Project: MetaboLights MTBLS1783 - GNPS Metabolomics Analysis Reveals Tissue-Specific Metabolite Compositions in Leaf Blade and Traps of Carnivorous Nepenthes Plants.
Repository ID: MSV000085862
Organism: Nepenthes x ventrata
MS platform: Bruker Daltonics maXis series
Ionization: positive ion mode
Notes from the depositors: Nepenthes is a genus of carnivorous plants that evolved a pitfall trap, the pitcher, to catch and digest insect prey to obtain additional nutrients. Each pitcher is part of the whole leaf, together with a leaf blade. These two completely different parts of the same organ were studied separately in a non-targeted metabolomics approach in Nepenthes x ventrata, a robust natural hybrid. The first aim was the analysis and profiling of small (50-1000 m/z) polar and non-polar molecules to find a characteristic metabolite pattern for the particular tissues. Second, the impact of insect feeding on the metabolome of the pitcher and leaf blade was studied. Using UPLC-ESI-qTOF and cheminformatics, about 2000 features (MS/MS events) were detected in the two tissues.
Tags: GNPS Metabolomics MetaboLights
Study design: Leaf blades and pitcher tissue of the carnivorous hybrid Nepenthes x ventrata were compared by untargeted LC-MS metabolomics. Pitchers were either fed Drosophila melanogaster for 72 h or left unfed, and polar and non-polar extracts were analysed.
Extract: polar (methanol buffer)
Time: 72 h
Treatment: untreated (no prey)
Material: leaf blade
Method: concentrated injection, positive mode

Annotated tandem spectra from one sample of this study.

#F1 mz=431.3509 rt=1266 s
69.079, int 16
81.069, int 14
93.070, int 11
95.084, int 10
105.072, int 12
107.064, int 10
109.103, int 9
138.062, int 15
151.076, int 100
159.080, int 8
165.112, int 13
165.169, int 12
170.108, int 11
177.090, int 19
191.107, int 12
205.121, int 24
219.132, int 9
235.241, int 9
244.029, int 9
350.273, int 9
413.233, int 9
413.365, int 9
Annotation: Ion formula C28H47O3+; adduct and structure open. Estimated probability 0.92.
Peaks:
  235.241 = C17H31+
  205.121 = C13H17O2+
  191.107 = C12H15O2+
  177.090 = C11H13O2+
  170.108 = C13H14+•
  159.080 = C11H11O+
  151.076 = C9H11O2+
  95.084 = C7H11+
  93.070 = C7H9+
  81.069 = C6H9+

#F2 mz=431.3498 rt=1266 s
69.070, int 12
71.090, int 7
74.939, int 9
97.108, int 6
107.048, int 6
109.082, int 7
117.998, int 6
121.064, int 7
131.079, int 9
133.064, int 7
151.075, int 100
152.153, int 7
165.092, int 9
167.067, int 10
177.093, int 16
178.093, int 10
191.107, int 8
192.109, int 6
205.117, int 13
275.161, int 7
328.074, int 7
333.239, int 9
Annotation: Ion formula C28H47O3+; adduct and structure open. Estimated probability 0.94.
Peaks:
  333.239 = C21H33O3+ (loss of C7H14)
  191.107 = C12H15O2+
  151.075 = C9H11O2+
  133.064 = C9H9O+
  121.064 = C8H9O+
  107.048 = C7H7O+
  69.070 = C5H9+

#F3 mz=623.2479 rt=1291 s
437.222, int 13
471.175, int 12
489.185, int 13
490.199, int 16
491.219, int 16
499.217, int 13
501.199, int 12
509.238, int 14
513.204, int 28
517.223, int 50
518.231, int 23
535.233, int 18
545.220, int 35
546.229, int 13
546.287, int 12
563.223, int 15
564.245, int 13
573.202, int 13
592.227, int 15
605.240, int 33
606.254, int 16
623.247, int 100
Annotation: Ion formula C35H35N4O7+; adduct and structure open. Estimated probability 0.91.
Peaks:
  623.247 = C35H35N4O7+ precursor
  605.240 = C35H33N4O6+ (loss of H2O)
  592.227 = C34H32N4O6+•
  564.245 = C34H34N3O5+ (loss of CHNO2)
  563.223 = C33H31N4O5+ (loss of C2H4O2)
  545.220 = C33H29N4O4+ (loss of C2H6O3)
  535.233 = C32H31N4O4+ (loss of C3H4O3)
  518.231 = C34H32NO4+
  501.199 = C29H29N2O6+

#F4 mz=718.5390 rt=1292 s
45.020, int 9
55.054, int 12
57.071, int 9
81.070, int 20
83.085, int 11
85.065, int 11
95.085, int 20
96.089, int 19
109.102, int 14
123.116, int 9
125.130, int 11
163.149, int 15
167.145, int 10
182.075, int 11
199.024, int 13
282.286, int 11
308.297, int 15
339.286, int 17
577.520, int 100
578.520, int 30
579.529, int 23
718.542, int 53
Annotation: Level 3: PE 34:1 | C39H76NO8P | [M+H]+.
Peaks:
  718.542 = C39H77NO8P+ precursor
  577.520 = C37H69O4+
  339.286 = C21H39O3+
  163.149 = C12H19+
  123.116 = C9H15+
  109.102 = C8H13+
  95.085 = C7H11+
  85.065 = C5H9O+
  83.085 = C6H11+
  81.070 = C6H9+
  57.071 = C4H9+
  55.054 = C4H7+

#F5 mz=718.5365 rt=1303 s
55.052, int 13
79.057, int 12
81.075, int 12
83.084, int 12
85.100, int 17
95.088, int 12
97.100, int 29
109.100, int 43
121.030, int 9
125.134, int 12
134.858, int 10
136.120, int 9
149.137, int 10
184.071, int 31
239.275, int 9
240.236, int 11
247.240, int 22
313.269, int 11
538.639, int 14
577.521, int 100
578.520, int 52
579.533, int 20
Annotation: Ion formula C39H77NO8P+; adduct and structure open. Estimated probability 0.99.
Peaks:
  579.533 = C37H71O4+
  577.521 = C37H69O4+
  247.240 = C18H31+
  184.071 = C9H12O4+•
  109.100 = C8H13+
  97.100 = C7H13+
  85.100 = C6H13+
  83.084 = C6H11+

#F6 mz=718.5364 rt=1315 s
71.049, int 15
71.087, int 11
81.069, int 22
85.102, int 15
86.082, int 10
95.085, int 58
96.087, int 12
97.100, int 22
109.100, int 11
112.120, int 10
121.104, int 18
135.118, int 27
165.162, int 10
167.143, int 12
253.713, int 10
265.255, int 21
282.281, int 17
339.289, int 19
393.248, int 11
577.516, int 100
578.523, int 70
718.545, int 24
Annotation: Level 3: PE 34:1 | C39H76NO8P | [M+H]+.
Peaks:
  578.523 = C33H73NO4P+
  577.516 = C37H69O4+
  339.289 = C21H39O3+
  167.143 = C11H19O+
  165.162 = C12H21+
  135.118 = C10H15+
  109.100 = C8H13+
  97.100 = C7H13+
  95.085 = C7H11+
  85.102 = C6H13+
  81.069 = C6H9+
  71.087 = C5H11+
  71.049 = C4H7O+

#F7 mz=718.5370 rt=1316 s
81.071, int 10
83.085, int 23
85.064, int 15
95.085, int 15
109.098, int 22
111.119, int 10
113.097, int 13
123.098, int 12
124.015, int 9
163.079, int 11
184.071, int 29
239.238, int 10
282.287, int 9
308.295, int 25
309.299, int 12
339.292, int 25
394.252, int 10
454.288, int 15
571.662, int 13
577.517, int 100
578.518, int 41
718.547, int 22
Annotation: Ion formula C39H77NO8P+; adduct and structure open. Likely class: Glycerophospholipids. Estimated probability 0.98.
Peaks:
  577.517 = C37H69O4+
  454.288 = C21H45NO7P+
  339.292 = C24H37N+•
  308.295 = C20H38NO+
  239.238 = C16H31O+
  184.071 = C9H12O4+•
  124.015 = C2H7NO3P+
  95.085 = C7H11+
  85.064 = C5H9O+
  83.085 = C6H11+
  81.071 = C6H9+

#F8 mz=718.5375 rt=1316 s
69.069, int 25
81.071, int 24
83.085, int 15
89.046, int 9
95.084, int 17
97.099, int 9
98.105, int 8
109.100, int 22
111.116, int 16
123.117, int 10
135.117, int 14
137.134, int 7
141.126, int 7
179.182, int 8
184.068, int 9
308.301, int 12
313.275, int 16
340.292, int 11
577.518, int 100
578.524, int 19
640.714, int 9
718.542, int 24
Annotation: Ion formula C39H77NO8P+; adduct and structure open. Estimated probability 0.99.
Peaks:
  718.542 = C39H77NO8P+ precursor
  577.518 = C37H69O4+
  313.275 = C19H37O3+
  141.126 = C9H17O+
  135.117 = C10H15+
  123.117 = C9H15+
  111.116 = C8H15+
  109.100 = C8H13+
  95.084 = C7H11+
  83.085 = C6H11+
  69.069 = C5H9+
